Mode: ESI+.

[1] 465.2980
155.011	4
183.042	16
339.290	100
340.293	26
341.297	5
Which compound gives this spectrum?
Likely formula C23H45O7P ([M+H]+, ion C23H46O7P+). Class: Glycerophospholipids. Estimated probability 0.99. Retention 8.9 min.
Chance of each structure for C23H45O7P [M+H]+: 0.48 CCCCCCCCC=CCCCCCCCC(=O)OCC(O)COP(=O)(O)OCC | 0.19 CCCCCCCCC=CCCCCCCCC(=O)OCC(O)COP(=O)(OC)OC | 0.33 none of these
Peak assignments: 339.290 C21H39O3+ | 183.042 C5H12O5P+ | 155.011 C3H8O5P+

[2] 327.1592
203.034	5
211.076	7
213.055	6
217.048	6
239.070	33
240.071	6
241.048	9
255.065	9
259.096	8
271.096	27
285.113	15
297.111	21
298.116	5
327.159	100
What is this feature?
Likely formula C20H22O4 ([M+H]+, ion C20H23O4+). Estimated probability 0.98. Retention 8.3 min.
Chance of each structure for C20H22O4 [M+H]+: 0.29 Dentatin, C=CC(C)(C)c1c2c(c(OC)c3ccc(=O)oc13)C=CC(C)(C)O2 | 0.17 C=CC(C)(C)c1c(OC)c2c(c3ccc(=O)oc13)OC(C)(C)C=C2 | 0.54 none of these
Peak assignments: 327.159 C20H23O4+ precursor | 297.111 C18H17O4+ | 285.113 C17H17O4+ | 271.096 C16H15O4+ | 259.096 C15H15O4+ | 255.065 C15H11O4+ | 239.070 C15H11O3+ | 213.055 C13H9O3+ | 203.034 C11H7O4+

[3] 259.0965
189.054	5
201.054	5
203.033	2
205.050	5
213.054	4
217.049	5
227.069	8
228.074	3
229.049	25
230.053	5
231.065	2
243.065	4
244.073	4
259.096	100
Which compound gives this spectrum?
Ion formula C15H15O4+; adduct and structure open. Estimated probability 1.00. Retention 9.8 min.
Peak assignments: 259.096 C15H15O4+ precursor | 244.073 C14H12O4+• | 243.065 C14H11O4+ | 231.065 C13H11O4+ | 229.049 C13H9O4+ | 227.069 C14H11O3+ | 217.049 C12H9O4+ | 205.050 C11H9O4+ | 189.054 C11H9O3+

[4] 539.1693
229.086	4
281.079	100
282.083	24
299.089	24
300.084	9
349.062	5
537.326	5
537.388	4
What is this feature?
Ion formula C30H28NaO8+; adduct and structure open. Estimated probability 0.99. Retention 9.6 min.
Peak assignments: 299.089 C15H16NaO5+ | 281.079 C15H14NaO4+ | 229.086 C14H13O3+

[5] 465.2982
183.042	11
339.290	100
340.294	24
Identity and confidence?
Likely formula C23H45O7P ([M+H]+, ion C23H46O7P+). Estimated probability 0.99. Retention 8.9 min.
Chance of each structure for C23H45O7P [M+H]+: 0.48 CCCCCCCCC=CCCCCCCCC(=O)OCC(O)COP(=O)(O)OCC | 0.19 CCCCCCCCC=CCCCCCCCC(=O)OCC(O)COP(=O)(OC)OC | 0.33 none of these
Peak assignments: 339.290 C21H39O3+ | 183.042 C5H12O5P+

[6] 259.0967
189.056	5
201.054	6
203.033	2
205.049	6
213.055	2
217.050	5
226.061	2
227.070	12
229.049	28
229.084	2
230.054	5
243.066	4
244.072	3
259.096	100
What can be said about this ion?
Ion formula C15H15O4+; adduct and structure open. Estimated probability 1.00. Retention 8.1 min.
Peak assignments: 259.096 C15H15O4+ precursor | 244.072 C14H12O4+• | 243.066 C14H11O4+ | 229.049 C13H9O4+ | 227.070 C14H11O3+ | 217.050 C12H9O4+ | 213.055 C13H9O3+ | 205.049 C11H9O4+ | 203.033 C11H7O4+ | 201.054 C12H9O3+ | 189.056 C11H9O3+

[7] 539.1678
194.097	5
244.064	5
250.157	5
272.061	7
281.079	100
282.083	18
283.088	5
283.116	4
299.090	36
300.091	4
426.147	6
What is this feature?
Ion formula C30H28NaO8+; adduct and structure open. Estimated probability 0.99. Retention 7.8 min.
Peak assignments: 299.090 C15H16NaO5+ | 281.079 C15H14NaO4+

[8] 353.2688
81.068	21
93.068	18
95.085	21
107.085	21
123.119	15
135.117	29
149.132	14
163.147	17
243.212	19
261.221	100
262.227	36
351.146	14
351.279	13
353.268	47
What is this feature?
Likely formula C21H36O4 ([M+H]+, ion C21H37O4+). Estimated probability 0.96. Retention 8.2 min.
Peak assignments: 353.268 C21H37O4+ precursor | 261.221 C18H29O+ | 149.132 C11H17+ | 135.117 C10H15+ | 107.085 C8H11+ | 95.085 C7H11+

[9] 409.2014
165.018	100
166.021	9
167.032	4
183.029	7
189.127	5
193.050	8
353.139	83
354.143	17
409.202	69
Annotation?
Likely formula C25H28O5 ([M+H]+, ion C25H29O5+). Estimated probability 0.96. Retention 7.4 min.
Chance of each structure for C25H28O5 [M+H]+: 0.15 CC(C)=CCc1cc(C2COc3cc(O)c(CC=C(C)C)c(O)c3C2=O)ccc1O | 0.07 Euchrenone a16, CC(C)=CCc1c(O)cc(O)c2c1OC(c1ccc3c(c1)CCC(C)(C)O3)CC2=O | 0.07 Euchrestaflavanone A, CC(C)=CCc1cc(C2CC(=O)c3c(O)cc(O)c(CC=C(C)C)c3O2)ccc1O | 0.71 none of these
Peak assignments: 409.202 C25H29O5+ precursor | 353.139 C21H21O5+ | 193.050 C10H9O4+ | 189.127 C13H17O+ | 183.029 C8H7O5+ | 165.018 C8H5O4+

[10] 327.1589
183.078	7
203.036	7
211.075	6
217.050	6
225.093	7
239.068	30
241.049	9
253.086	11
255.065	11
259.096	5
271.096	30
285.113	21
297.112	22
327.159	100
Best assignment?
Likely formula C20H22O4 ([M+H]+, ion C20H23O4+). Estimated probability 0.97. Retention 9.4 min.
Chance of each structure for C20H22O4 [M+H]+: 0.29 Dentatin, C=CC(C)(C)c1c2c(c(OC)c3ccc(=O)oc13)C=CC(C)(C)O2 | 0.17 C=CC(C)(C)c1c(OC)c2c(c3ccc(=O)oc13)OC(C)(C)C=C2 | 0.54 none of these
Peak assignments: 327.159 C20H23O4+ precursor | 297.112 C18H17O4+ | 285.113 C17H17O4+ | 271.096 C16H15O4+ | 259.096 C15H15O4+ | 255.065 C15H11O4+ | 253.086 C16H13O3+ | 241.049 C14H9O4+ | 217.050 C12H9O4+ | 211.075 C14H11O2+

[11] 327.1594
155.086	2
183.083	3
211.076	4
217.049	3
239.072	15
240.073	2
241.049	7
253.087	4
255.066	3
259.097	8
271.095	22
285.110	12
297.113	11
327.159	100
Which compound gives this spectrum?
Likely formula C20H22O4 ([M+H]+, ion C20H23O4+). Estimated probability 0.97. Retention 9.5 min.
Chance of each structure for C20H22O4 [M+H]+: 0.29 Dentatin, C=CC(C)(C)c1c2c(c(OC)c3ccc(=O)oc13)C=CC(C)(C)O2 | 0.17 C=CC(C)(C)c1c(OC)c2c(c3ccc(=O)oc13)OC(C)(C)C=C2 | 0.54 none of these
Peak assignments: 327.159 C20H23O4+ precursor | 297.113 C18H17O4+ | 271.095 C16H15O4+ | 259.097 C15H15O4+ | 253.087 C16H13O3+ | 241.049 C14H9O4+ | 217.049 C12H9O4+ | 211.076 C14H11O2+ | 155.086 C12H11+

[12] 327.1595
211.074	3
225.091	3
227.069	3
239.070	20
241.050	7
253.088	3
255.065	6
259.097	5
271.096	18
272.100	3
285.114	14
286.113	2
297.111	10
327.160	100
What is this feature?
Likely formula C20H22O4 ([M+H]+, ion C20H23O4+). Estimated probability 0.99. Retention 10.0 min.
Chance of each structure for C20H22O4 [M+H]+: 0.29 Dentatin, C=CC(C)(C)c1c2c(c(OC)c3ccc(=O)oc13)C=CC(C)(C)O2 | 0.17 C=CC(C)(C)c1c(OC)c2c(c3ccc(=O)oc13)OC(C)(C)C=C2 | 0.54 none of these
Peak assignments: 327.160 C20H23O4+ precursor | 297.111 C18H17O4+ | 271.096 C16H15O4+ | 259.097 C15H15O4+ | 255.065 C15H11O4+ | 241.050 C14H9O4+ | 239.070 C15H11O3+ | 225.091 C15H13O2+

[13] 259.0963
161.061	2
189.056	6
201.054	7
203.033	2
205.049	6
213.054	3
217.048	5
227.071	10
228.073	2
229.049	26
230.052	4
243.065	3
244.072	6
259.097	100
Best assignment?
Likely formula C15H14O4 ([M+H]+, ion C15H15O4+). Class: Coumarins and derivatives. Estimated probability 0.91. Retention 9.8 min.
Chance of each structure for C15H14O4 [M+H]+: 0.24 Xanthoxyletin, COc1c2c(cc3oc(=O)ccc13)OC(C)(C)C=C2 | 0.07 5-Methoxyseselin, COc1cc2c(c3oc(=O)ccc13)C=CC(C)(C)O2 | 0.69 none of these
Peak assignments: 259.097 C15H15O4+ precursor | 244.072 C14H12O4+• | 243.065 C14H11O4+ | 229.049 C13H9O4+ | 227.071 C14H11O3+ | 213.054 C13H9O3+ | 205.049 C11H9O4+ | 201.054 C12H9O3+

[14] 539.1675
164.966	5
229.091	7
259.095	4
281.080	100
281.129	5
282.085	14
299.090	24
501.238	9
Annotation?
Ion formula C30H28NaO8+; adduct and structure open. Estimated probability 0.93. Retention 8.1 min.
Peak assignments: 299.090 C17H15O5+ | 281.080 C17H13O4+ | 259.095 C15H15O4+ | 229.091 C7H17O8+ | 164.966 C3HO8+

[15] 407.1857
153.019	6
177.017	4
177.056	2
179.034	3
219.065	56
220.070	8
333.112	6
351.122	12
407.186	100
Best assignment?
Likely formula C25H26O5 ([M+H]+, ion C25H27O5+). Estimated probability 0.96. Retention 8.5 min.
Chance of each structure for C25H26O5 [M+H]+: 0.08 CC(C)=CCc1cccc(C2CC(=O)c3c(O)cc4c(c3O2)C=CC(C)(C)O4)c1O | 0.05 CC(C)=CCc1cc(C2CC(=O)c3c(O)cc4c(c3O2)C=CC(C)(C)O4)ccc1O | 0.87 none of these
Peak assignments: 407.186 C25H27O5+ precursor | 351.122 C21H19O5+ | 333.112 C21H17O4+ | 219.065 C12H11O4+ | 179.034 C9H7O4+

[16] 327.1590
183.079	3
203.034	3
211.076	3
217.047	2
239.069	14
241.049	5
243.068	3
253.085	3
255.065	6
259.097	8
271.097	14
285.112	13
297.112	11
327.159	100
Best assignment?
Ion formula C20H23O4+; adduct and structure open. Estimated probability 1.00. Retention 7.8 min.
Peak assignments: 327.159 C20H23O4+ precursor | 297.112 C18H17O4+ | 285.112 C17H17O4+ | 271.097 C16H15O4+ | 259.097 C15H15O4+ | 255.065 C15H11O4+ | 253.085 C16H13O3+ | 241.049 C14H9O4+ | 239.069 C15H11O3+ | 211.076 C14H11O2+ | 203.034 C11H7O4+

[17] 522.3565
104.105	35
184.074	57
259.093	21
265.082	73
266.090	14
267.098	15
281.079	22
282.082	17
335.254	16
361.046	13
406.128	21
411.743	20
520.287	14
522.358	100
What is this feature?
Lipid: LPC 18:1 (C26H52NO7P, [M+H]+). Retention 7.5 min.
Peak assignments: 522.358 C26H53NO7P+ precursor | 281.079 C10H18O7P+ | 267.098 C10H20O6P+ | 265.082 C10H18O6P+ | 259.093 C8H20O7P+ | 184.074 C5H15NO4P+

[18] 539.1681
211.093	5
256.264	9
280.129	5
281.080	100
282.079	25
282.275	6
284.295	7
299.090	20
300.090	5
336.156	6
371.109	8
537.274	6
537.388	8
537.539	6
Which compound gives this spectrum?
Ion formula C30H28NaO8+; adduct and structure open. Estimated probability 0.95. Retention 10.2 min.
Peak assignments: 371.109 C18H20NaO7+ | 299.090 C17H15O5+ | 281.080 C17H13O4+ | 211.093 C9H16NaO4+

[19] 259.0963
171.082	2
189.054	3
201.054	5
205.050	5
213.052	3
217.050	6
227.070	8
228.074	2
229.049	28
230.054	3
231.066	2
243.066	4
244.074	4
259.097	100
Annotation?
Likely formula C15H14O4 ([M+H]+, ion C15H15O4+). Estimated probability 0.91. Retention 9.8 min.
Chance of each structure for C15H14O4 [M+H]+: 0.24 Xanthoxyletin, COc1c2c(cc3oc(=O)ccc13)OC(C)(C)C=C2 | 0.07 5-Methoxyseselin, COc1cc2c(c3oc(=O)ccc13)C=CC(C)(C)O2 | 0.69 none of these
Peak assignments: 259.097 C15H15O4+ precursor | 244.074 C14H12O4+• | 243.066 C14H11O4+ | 229.049 C13H9O4+ | 227.070 C14H11O3+ | 217.050 C12H9O4+ | 205.050 C11H9O4+ | 201.054 C12H9O3+ | 189.054 C11H9O3+

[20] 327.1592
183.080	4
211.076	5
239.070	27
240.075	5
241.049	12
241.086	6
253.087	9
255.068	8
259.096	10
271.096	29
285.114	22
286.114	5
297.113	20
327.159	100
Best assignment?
Likely formula C20H22O4 ([M+H]+, ion C20H23O4+). Estimated probability 0.99. Retention 8.9 min.
Chance of each structure for C20H22O4 [M+H]+: 0.29 Dentatin, C=CC(C)(C)c1c2c(c(OC)c3ccc(=O)oc13)C=CC(C)(C)O2 | 0.17 C=CC(C)(C)c1c(OC)c2c(c3ccc(=O)oc13)OC(C)(C)C=C2 | 0.54 none of these
Peak assignments: 297.113 C18H17O4+ | 271.096 C16H15O4+ | 259.096 C15H15O4+ | 241.086 C15H13O3+ | 241.049 C14H9O4+ | 239.070 C15H11O3+ | 211.076 C14H11O2+ | 183.080 C13H11O+

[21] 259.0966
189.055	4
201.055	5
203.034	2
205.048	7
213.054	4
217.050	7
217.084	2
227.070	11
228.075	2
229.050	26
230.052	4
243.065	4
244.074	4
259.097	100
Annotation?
Ion formula C15H15O4+; adduct and structure open. Estimated probability 1.00. Retention 8.7 min.
Peak assignments: 259.097 C15H15O4+ precursor | 243.065 C14H11O4+ | 229.050 C13H9O4+ | 227.070 C14H11O3+ | 217.050 C12H9O4+ | 213.054 C13H9O3+ | 203.034 C11H7O4+ | 201.055 C12H9O3+ | 189.055 C11H9O3+

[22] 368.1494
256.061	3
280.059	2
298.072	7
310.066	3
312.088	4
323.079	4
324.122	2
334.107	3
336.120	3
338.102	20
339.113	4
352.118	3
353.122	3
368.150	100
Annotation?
Likely formula C21H21NO5 ([M+H]+, ion C21H22NO5+). Class: Quinolines and derivatives. Estimated probability 0.95. Retention 7.7 min.
Peak assignments: 368.150 C21H22NO5+ precursor | 352.118 C20H18NO5+ | 338.102 C19H16NO5+ | 334.107 C20H16NO4+ | 324.122 C19H18NO4+ | 298.072 C16H12NO5+ | 280.059 C16H10NO4+ | 256.061 C14H10NO4+

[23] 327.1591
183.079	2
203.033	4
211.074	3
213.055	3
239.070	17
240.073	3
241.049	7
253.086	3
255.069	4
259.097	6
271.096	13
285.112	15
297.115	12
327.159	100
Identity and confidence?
Likely formula C20H22O4 ([M+H]+, ion C20H23O4+). Estimated probability 0.99. Retention 7.8 min.
Chance of each structure for C20H22O4 [M+H]+: 0.29 Dentatin, C=CC(C)(C)c1c2c(c(OC)c3ccc(=O)oc13)C=CC(C)(C)O2 | 0.17 C=CC(C)(C)c1c(OC)c2c(c3ccc(=O)oc13)OC(C)(C)C=C2 | 0.54 none of these
Peak assignments: 327.159 C20H23O4+ precursor | 285.112 C17H17O4+ | 271.096 C16H15O4+ | 259.097 C15H15O4+ | 253.086 C16H13O3+ | 241.049 C14H9O4+ | 239.070 C15H11O3+ | 213.055 C13H9O3+

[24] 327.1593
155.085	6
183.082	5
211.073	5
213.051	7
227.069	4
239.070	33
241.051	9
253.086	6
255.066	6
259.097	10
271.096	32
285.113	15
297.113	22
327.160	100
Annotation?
Likely formula C20H22O4 ([M+H]+, ion C20H23O4+). Estimated probability 0.98. Retention 8.3 min.
Chance of each structure for C20H22O4 [M+H]+: 0.29 Dentatin, C=CC(C)(C)c1c2c(c(OC)c3ccc(=O)oc13)C=CC(C)(C)O2 | 0.17 C=CC(C)(C)c1c(OC)c2c(c3ccc(=O)oc13)OC(C)(C)C=C2 | 0.54 none of these
Peak assignments: 327.160 C20H23O4+ precursor | 297.113 C18H17O4+ | 285.113 C17H17O4+ | 271.096 C16H15O4+ | 259.097 C15H15O4+ | 255.066 C15H11O4+ | 253.086 C16H13O3+ | 239.070 C15H11O3+ | 155.085 C12H11+

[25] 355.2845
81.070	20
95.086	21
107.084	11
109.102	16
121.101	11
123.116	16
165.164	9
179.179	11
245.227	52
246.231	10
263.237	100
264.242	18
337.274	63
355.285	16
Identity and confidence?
MG 18:2, C21H38O4, [M+H]+ (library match). Retention 8.7 min.
Peak assignments: 355.285 C21H39O4+ precursor | 337.274 C21H37O3+ | 263.237 C18H31O+ | 245.227 C18H29+ | 179.179 C13H23+ | 165.164 C12H21+ | 123.116 C9H15+ | 121.101 C9H13+ | 109.102 C8H13+ | 95.086 C7H11+ | 81.070 C6H9+

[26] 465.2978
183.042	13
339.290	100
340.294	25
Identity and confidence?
Likely formula C23H45O7P ([M+H]+, ion C23H46O7P+). Estimated probability 0.99. Retention 9.0 min.
Chance of each structure for C23H45O7P [M+H]+: 0.48 CCCCCCCCC=CCCCCCCCC(=O)OCC(O)COP(=O)(O)OCC | 0.19 CCCCCCCCC=CCCCCCCCC(=O)OCC(O)COP(=O)(OC)OC | 0.33 none of these
Peak assignments: 339.290 C21H39O3+ | 183.042 C5H12O5P+

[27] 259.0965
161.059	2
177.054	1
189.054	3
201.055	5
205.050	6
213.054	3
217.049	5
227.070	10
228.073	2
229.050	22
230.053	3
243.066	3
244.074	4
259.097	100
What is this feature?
Ion formula C15H15O4+; adduct and structure open. Estimated probability 1.00. Retention 8.7 min.
Peak assignments: 259.097 C15H15O4+ precursor | 229.050 C13H9O4+ | 227.070 C14H11O3+ | 217.049 C12H9O4+ | 213.054 C13H9O3+ | 205.050 C11H9O4+ | 201.055 C12H9O3+ | 189.054 C11H9O3+ | 177.054 C10H9O3+ | 161.059 C10H9O2+

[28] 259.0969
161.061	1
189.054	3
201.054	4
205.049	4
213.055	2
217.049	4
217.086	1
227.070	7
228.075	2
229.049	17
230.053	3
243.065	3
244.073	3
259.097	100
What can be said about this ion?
Ion formula C15H15O4+; adduct and structure open. Estimated probability 1.00. Retention 10.0 min.
Peak assignments: 259.097 C15H15O4+ precursor | 244.073 C14H12O4+• | 243.065 C14H11O4+ | 229.049 C13H9O4+ | 227.070 C14H11O3+ | 217.086 C13H13O3+ | 217.049 C12H9O4+ | 213.055 C13H9O3+ | 205.049 C11H9O4+ | 201.054 C12H9O3+ | 189.054 C11H9O3+ | 161.061 C10H9O2+

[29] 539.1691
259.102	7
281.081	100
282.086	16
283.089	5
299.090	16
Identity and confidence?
Ion formula C30H28NaO8+; adduct and structure open. Estimated probability 0.99. Retention 8.7 min.
Peak assignments: 299.090 C15H16NaO5+ | 281.081 C17H13O4+

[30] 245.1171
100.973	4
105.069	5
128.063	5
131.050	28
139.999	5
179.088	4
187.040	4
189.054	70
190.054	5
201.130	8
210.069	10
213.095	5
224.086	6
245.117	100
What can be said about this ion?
[M+H]+ of C15H16O3: Osthole, COc1ccc2ccc(=O)oc2c1CC=C(C)C, or an isomer much like it. Estimated probability 0.93. Retention 9.6 min.
Chance of each structure for C15H16O3 [M+H]+: 0.43 Osthole, COc1ccc2ccc(=O)oc2c1CC=C(C)C | 0.03 7-methoxy-8-pent-2-enylchromen-2-one, CCC=CCc1c(OC)ccc2ccc(=O)oc12 | 0.54 none of these
Peak assignments: 245.117 C15H17O3+ precursor | 189.054 C11H9O3+ | 131.050 C9H7O+ | 105.069 C8H9+

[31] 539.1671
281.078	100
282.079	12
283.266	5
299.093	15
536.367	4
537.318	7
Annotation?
Ion formula C30H28NaO8+; adduct and structure open. Estimated probability 0.96. Retention 9.6 min.
Peak assignments: 281.078 C15H14NaO4+

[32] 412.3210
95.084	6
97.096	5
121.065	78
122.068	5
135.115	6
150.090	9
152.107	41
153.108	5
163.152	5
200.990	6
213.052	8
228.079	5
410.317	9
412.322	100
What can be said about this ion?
Ion formula C27H42NO2+; adduct and structure open. Class: Phenol ethers. Estimated probability 1.00. Retention 9.1 min.
Peak assignments: 152.107 C9H14NO+ | 121.065 C8H9O+

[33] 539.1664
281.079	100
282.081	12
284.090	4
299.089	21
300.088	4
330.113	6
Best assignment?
Ion formula C30H28NaO8+; adduct and structure open. Estimated probability 0.99. Retention 7.9 min.
Peak assignments: 299.089 C15H16NaO5+ | 281.079 C15H14NaO4+

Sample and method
Species: Citrus sinensis
Instrument: maXis 4G
Preparation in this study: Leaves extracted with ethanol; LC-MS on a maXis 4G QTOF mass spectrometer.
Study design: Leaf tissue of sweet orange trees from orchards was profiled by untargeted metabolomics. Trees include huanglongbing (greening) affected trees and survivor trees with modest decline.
Extract: ethanol
Material: leaf
Method: maXis 4G LC-MS
Project: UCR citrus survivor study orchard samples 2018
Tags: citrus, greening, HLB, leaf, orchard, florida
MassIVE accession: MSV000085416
